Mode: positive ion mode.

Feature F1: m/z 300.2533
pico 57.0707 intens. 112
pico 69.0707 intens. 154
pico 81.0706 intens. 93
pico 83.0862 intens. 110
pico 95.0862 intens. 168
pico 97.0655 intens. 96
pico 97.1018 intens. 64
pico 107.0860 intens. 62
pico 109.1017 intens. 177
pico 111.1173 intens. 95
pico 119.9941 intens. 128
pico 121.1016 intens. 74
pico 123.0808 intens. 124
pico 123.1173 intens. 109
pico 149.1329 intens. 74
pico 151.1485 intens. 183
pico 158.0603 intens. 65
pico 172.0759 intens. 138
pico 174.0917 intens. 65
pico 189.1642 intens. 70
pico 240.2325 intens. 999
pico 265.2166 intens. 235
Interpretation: Ion formula C17H34NO3+; adduct and structure open. Confidence 1.00. Observed at 24.1 min.
Annotated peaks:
- 265.2166: C17H29O2+ (loss of H2O + NH3)
- 240.2325: C15H30NO+ (loss of C2H4O2)
- 189.1642: C14H21+
- 151.1485: C11H19+
- 149.1329: C11H17+
- 123.1173: C9H15+
- 123.0808: C8H11O+
- 121.1016: C9H13+
- 111.1173: C8H15+
- 109.1017: C8H13+
- 107.0860: C8H11+
- 97.1018: C7H13+
- 97.0655: C6H9O+
- 95.0862: C7H11+
- 83.0862: C6H11+
- 81.0706: C6H9+
- 69.0707: C5H9+
- 57.0707: C4H9+

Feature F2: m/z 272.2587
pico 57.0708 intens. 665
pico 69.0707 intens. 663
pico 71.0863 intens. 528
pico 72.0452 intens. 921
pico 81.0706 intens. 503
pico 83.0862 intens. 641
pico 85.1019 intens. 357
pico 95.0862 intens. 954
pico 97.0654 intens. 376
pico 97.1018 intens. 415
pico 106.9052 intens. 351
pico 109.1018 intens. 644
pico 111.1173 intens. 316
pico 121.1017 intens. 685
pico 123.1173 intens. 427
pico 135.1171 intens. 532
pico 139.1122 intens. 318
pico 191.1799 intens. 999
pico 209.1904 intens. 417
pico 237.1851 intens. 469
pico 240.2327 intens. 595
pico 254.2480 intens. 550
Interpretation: Ion formula C16H34NO2+; adduct and structure open. Confidence 0.99. Observed at 24.1 min.
Annotated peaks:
- 240.2327: C15H30NO+ (loss of CH4O)
- 209.1904: C14H25O+ (loss of C2H9NO)
- 191.1799: C14H23+ (loss of C2H11NO2)
- 139.1122: C9H15O+
- 135.1171: C10H15+
- 123.1173: C9H15+
- 121.1017: C9H13+
- 111.1173: C8H15+
- 109.1018: C8H13+
- 97.1018: C7H13+
- 97.0654: C6H9O+
- 95.0862: C7H11+
- 85.1019: C6H13+
- 83.0862: C6H11+
- 81.0706: C6H9+
- 71.0863: C5H11+
- 69.0707: C5H9+
- 57.0708: C4H9+

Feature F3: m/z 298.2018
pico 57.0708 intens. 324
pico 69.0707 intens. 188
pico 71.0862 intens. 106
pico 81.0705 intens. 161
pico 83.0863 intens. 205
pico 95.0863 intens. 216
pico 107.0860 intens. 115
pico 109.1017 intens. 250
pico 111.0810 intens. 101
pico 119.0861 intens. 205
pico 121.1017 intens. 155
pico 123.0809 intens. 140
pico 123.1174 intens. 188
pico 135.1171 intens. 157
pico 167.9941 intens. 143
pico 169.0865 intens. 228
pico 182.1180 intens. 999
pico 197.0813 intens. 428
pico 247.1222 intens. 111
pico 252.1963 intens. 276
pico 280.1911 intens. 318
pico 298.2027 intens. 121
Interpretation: Ion formula C16H28NO4+; adduct and structure open. Confidence 0.99. Observed at 24.3 min.
Annotated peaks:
- 298.2027: precursor
- 280.1911: C16H26NO3+ (loss of H2O)
- 252.1963: C15H26NO2+ (loss of CH2O2)
- 197.0813: C10H13O4+
- 182.1180: C10H16NO2+
- 169.0865: C9H13O3+
- 135.1171: C10H15+
- 123.1174: C9H15+
- 123.0809: C8H11O+
- 121.1017: C9H13+
- 119.0861: C9H11+
- 111.0810: C7H11O+
- 109.1017: C8H13+
- 107.0860: C8H11+
- 95.0863: C7H11+
- 83.0863: C6H11+
- 81.0705: C6H9+
- 71.0862: C5H11+
- 69.0707: C5H9+
- 57.0708: C4H9+

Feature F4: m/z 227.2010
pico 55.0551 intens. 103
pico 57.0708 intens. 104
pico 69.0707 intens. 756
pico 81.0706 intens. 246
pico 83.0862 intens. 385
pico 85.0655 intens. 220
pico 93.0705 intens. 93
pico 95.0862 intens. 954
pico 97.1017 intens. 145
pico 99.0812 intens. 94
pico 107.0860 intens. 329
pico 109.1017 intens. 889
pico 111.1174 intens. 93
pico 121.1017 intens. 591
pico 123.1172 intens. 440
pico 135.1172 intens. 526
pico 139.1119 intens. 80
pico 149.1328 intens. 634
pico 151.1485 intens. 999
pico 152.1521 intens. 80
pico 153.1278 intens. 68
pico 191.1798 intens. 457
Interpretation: Ion formula C14H27O2+; adduct and structure open. Confidence 1.00. Observed at 24.3 min.
Annotated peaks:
- 191.1798: C14H23+ (loss of 2 H2O)
- 153.1278: C10H17O+ (loss of C4H10O)
- 151.1485: C11H19+ (loss of C3H8O2)
- 149.1328: C11H17+ (loss of C3H10O2)
- 139.1119: C9H15O+ (loss of C5H12O)
- 123.1172: C9H15+
- 121.1017: C9H13+
- 111.1174: C8H15+
- 109.1017: C8H13+
- 107.0860: C8H11+
- 99.0812: C6H11O+
- 97.1017: C7H13+
- 95.0862: C7H11+
- 93.0705: C7H9+
- 85.0655: C5H9O+
- 83.0862: C6H11+
- 81.0706: C6H9+
- 69.0707: C5H9+
- 57.0708: C4H9+
- 55.0551: C4H7+

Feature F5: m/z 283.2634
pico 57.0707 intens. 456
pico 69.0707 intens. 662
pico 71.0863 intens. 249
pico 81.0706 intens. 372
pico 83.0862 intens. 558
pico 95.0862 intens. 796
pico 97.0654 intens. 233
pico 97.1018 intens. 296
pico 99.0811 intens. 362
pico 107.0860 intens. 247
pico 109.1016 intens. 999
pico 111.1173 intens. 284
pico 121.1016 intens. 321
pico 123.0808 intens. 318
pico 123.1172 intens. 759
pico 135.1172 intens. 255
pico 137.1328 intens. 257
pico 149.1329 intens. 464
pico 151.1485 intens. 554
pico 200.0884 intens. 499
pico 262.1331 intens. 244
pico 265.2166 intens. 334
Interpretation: Likely formula C18H34O2 ([M+H]+, ion C18H35O2+). Confidence 0.75. Observed at 24.3 min.
Annotated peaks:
- 151.1485: C11H19+
- 149.1329: C11H17+
- 137.1328: C10H17+
- 135.1172: C10H15+
- 123.1172: C9H15+
- 123.0808: C8H11O+
- 121.1016: C9H13+
- 111.1173: C8H15+
- 109.1016: C8H13+
- 107.0860: C8H11+
- 99.0811: C6H11O+
- 97.1018: C7H13+
- 97.0654: C6H9O+
- 95.0862: C7H11+
- 83.0862: C6H11+
- 81.0706: C6H9+
- 71.0863: C5H11+
- 69.0707: C5H9+
- 57.0707: C4H9+

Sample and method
Source given for the study: environmental samples
Material: fracking fluid
Method: amino acid targeted analysis
Project: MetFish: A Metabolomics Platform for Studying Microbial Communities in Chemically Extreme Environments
